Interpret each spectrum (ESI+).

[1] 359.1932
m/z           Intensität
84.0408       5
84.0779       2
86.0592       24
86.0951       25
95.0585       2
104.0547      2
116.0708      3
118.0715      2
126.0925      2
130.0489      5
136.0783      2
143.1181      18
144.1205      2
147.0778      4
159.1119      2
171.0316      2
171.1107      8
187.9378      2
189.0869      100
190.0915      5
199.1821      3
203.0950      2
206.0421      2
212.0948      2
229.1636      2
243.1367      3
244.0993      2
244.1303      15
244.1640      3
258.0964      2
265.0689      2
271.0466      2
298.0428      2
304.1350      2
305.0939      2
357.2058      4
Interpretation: Likely formula C15H26N4O6 ([M+H]+, ion C15H27N4O6+). Class: Carboxylic acids and derivatives. Confidence 0.92. RT = 36 s.
Assigned peaks: 189.0869 C7H13N2O4+; 143.1181 C7H15N2O+; 130.0489 C5H8NO3+; 86.0951 C5H12N+; 86.0592 C4H8NO+

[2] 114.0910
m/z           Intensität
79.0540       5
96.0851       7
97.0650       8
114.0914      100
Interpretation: The ion is C6H12NO+. Confidence 1.00. RT = 58 s.
Assigned peaks: 114.0914 precursor; 97.0650 C6H9O+; 79.0540 C6H7+

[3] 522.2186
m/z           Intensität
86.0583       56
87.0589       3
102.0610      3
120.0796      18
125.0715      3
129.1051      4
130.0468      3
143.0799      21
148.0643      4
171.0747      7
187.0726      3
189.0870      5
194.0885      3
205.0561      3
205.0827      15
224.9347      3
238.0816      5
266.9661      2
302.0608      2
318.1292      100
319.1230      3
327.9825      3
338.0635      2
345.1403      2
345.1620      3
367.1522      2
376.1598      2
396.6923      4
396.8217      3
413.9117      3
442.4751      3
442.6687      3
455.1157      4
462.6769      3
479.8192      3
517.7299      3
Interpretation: Likely formula C23H31N5O9 ([M+H]+, ion C23H32N5O9+). Class: Carboxylic acids and derivatives. Confidence 0.95. RT = 119 s.
Assigned peaks: 318.1292 C12H20N3O7+; 238.0816 C10H12N3O4+; 205.0827 C7H13N2O5+; 189.0870 C7H13N2O4+; 120.0796 C8H10N+
Structure candidates for C23H31N5O9 [M+H]+, most likely first: 0.20 NCC(=O)NC(Cc1ccccc1)C(=O)N1CC(O)CC1C(=O)NCC(=O)NC(CCC(=O)O)C(=O)O (in silico); 0.80 other

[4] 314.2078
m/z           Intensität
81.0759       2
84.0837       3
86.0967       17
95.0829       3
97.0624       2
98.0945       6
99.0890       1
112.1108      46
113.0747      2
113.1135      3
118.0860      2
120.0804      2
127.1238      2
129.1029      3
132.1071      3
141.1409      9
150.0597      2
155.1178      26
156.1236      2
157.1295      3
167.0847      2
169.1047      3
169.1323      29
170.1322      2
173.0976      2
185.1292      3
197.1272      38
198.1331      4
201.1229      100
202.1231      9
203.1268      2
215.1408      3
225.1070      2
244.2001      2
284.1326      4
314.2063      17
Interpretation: The ion is C15H28N3O4+. Class: Carboxylic acids and derivatives. Confidence 0.99. RT = 145 s.
Assigned peaks: 314.2063 precursor; 202.1231 C13H16NO+; 201.1229 C9H17N2O3+; 197.1272 C10H17N2O2+; 169.1323 C9H17N2O+; 155.1178 C8H15N2O+; 112.1108 C7H14N+; 86.0967 C5H12N+

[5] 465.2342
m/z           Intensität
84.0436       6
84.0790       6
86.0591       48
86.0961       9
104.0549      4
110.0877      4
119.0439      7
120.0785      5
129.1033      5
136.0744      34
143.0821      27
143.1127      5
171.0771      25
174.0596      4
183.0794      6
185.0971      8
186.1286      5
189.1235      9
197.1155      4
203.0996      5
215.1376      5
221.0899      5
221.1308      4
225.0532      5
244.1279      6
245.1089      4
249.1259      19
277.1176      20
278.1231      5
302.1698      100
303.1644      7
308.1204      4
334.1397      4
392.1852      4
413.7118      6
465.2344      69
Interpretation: Likely formula C22H32N4O7 ([M+H]+, ion C22H33N4O7+). Class: Carboxylic acids and derivatives. Confidence 0.94. RT = 145 s.
Assigned peaks: 465.2344 precursor; 334.1397 C16H20N3O5+; 303.1644 C12H23N4O5+; 302.1698 C13H24N3O5+; 277.1176 C14H17N2O4+; 249.1259 C18H17O+; 245.1089 C5H17N4O7+; 244.1279 C10H18N3O4+; 225.0532 C14H9O3+; 221.1308 C17H17+; 221.0899 C11H13N2O3+; 215.1376 C10H19N2O3+; 189.1235 C8H17N2O3+; 186.1286 C13H16N+; 183.0794 C13H11O+; 171.0771 C7H11N2O3+; 143.0821 C6H11N2O2+; 136.0744 C8H10NO+; 119.0439 C3H7N2O3+; 86.0961 C5H12N+; 86.0591 C4H8NO+; 84.0436 C4H6NO+

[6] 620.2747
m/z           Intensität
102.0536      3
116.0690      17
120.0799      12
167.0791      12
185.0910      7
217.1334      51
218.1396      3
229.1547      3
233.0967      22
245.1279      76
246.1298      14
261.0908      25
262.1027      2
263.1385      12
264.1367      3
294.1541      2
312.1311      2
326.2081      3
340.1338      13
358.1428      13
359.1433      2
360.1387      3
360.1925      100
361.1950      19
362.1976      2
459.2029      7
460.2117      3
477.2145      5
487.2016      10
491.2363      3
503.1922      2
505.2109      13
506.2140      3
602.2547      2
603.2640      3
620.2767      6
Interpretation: Likely formula C29H41N5O8S ([M+H]+, ion C29H42N5O8S+). Class: Polypeptides. Confidence 0.97. RT = 158 s.
Assigned peaks: 620.2767 precursor; 505.2109 C24H33N4O6S+; 487.2016 C24H31N4O5S+; 358.1428 C15H24N3O5S+; 263.1385 C14H19N2O3+; 245.1279 C14H17N2O2+; 233.0967 C17H13O+; 217.1334 C13H17N2O+; 185.0910 C8H13N2O3+; 120.0799 C8H10N+
Structure candidates for C29H41N5O8S [M+H]+, most likely first: 0.23 CSCCC(NC(=O)C(N)CCC(=O)O)C(=O)N1CCCC1C(=O)NC(Cc1ccccc1)C(=O)N1CCCC1C(=O)O (in silico); 0.77 other

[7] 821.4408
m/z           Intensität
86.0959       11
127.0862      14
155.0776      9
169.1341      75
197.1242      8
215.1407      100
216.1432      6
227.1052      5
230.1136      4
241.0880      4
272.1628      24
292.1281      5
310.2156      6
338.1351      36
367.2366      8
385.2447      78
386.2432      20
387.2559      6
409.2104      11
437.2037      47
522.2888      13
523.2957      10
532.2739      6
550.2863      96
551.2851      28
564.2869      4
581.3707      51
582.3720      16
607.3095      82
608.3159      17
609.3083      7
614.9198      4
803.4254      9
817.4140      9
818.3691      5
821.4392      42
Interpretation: Likely formula C38H60N8O12 ([M+H]+, ion C38H61N8O12+). Confidence 0.90. RT = 164 s.
Assigned peaks: 821.4392 precursor; 803.4254 C38H59N8O11+; 386.2432 C22H32N3O3+; 310.2156 C21H28NO+; 227.1052 C15H15O2+; 169.1341 C9H17N2O+; 127.0862 C6H11N2O+; 86.0959 C5H12N+
Structure candidates for C38H60N8O12 [M+H]+, most likely first: 0.20 CC(C)CC(NC(=O)C(NC(=O)C1CCCN1C(=O)C(CCC(=O)O)NC(=O)C1CCC(=O)N1)C(C)C)C(=O)NCC(=O)N1CCCC1C(=O)NC(C(=O)O)C(C)C (in silico); 0.80 other

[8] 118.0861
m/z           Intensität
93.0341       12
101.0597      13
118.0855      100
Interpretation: The ion is C5H12NO2+. Confidence 0.93. RT = 184 s.
Assigned peaks: 118.0855 precursor; 101.0597 C5H9O2+

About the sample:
Species named by the depositors: Homo sapiens
Mass spectrometer: maXis
Setting: aerobic
Medium: brain heart infusion broth
Method: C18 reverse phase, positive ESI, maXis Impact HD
Material: culture supernatant
Strain: Streptococcus parasanguinis CC87K
Extract: SPE, 100% methanol elution
Study: HMP cultures full set
Tags: bacteria, cultures, gut
